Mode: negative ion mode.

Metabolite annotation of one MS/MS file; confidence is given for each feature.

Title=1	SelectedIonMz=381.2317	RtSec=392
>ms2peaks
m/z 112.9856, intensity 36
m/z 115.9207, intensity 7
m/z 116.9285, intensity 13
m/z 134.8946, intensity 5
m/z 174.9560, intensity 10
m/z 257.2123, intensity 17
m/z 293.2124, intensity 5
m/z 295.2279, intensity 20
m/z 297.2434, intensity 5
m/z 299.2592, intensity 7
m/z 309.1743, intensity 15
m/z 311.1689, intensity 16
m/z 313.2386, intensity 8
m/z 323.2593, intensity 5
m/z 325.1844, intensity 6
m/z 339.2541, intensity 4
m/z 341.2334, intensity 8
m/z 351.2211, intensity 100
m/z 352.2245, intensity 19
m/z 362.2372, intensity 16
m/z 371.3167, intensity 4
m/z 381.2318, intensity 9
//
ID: Unassigned.

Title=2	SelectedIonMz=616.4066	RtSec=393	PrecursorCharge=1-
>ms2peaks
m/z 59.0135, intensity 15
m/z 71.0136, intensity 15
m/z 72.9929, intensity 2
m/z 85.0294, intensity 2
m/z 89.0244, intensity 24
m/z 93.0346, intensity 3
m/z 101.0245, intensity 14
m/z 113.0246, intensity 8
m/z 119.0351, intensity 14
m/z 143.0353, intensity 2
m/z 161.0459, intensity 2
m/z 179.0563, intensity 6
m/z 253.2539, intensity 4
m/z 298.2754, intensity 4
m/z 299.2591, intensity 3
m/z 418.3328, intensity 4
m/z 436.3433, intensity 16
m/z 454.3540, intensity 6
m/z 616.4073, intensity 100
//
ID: Composition C32H58NO10-; not identified further. Likely class: Fatty Acyls.
Peak formulas, by exact mass: m/z 616.4073 C32H58NO10- precursor | m/z 454.3540 C26H48NO5- | m/z 436.3433 C26H46NO4- | m/z 418.3328 C26H44NO3- | m/z 299.2591 C18H35O3- | m/z 298.2754 C18H36NO2- | m/z 253.2539 C17H33O- | m/z 179.0563 C6H11O6- | m/z 161.0459 C6H9O5- | m/z 143.0353 C6H7O4- | m/z 119.0351 C4H7O4- | m/z 113.0246 C5H5O3- | m/z 101.0245 C4H5O3- | m/z 93.0346 C6H5O- | m/z 89.0244 C3H5O3- | m/z 85.0294 C4H5O2- | m/z 72.9929 C2HO3- | m/z 71.0136 C3H3O2- | m/z 59.0135 C2H3O2-

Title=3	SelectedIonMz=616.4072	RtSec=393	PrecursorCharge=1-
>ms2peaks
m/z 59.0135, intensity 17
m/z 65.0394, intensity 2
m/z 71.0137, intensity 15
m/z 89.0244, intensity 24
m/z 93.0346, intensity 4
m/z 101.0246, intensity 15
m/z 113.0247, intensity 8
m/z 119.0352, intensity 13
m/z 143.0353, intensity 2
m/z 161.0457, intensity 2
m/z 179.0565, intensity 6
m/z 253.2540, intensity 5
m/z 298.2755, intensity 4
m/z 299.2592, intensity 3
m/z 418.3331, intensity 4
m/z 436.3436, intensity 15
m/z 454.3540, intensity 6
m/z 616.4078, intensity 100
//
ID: Composition C32H58NO10-; not identified further. Likely class: Fatty Acyls.
Peak formulas, by exact mass: m/z 616.4078 C32H58NO10- precursor | m/z 454.3540 C26H48NO5- | m/z 436.3436 C26H46NO4- | m/z 418.3331 C26H44NO3- | m/z 299.2592 C18H35O3- | m/z 298.2755 C18H36NO2- | m/z 253.2540 C17H33O- | m/z 179.0565 C6H11O6- | m/z 161.0457 C6H9O5- | m/z 143.0353 C6H7O4- | m/z 119.0352 C4H7O4- | m/z 113.0247 C5H5O3- | m/z 101.0246 C4H5O3- | m/z 93.0346 C6H5O- | m/z 89.0244 C3H5O3- | m/z 71.0137 C3H3O2- | m/z 65.0394 C5H5- | m/z 59.0135 C2H3O2-
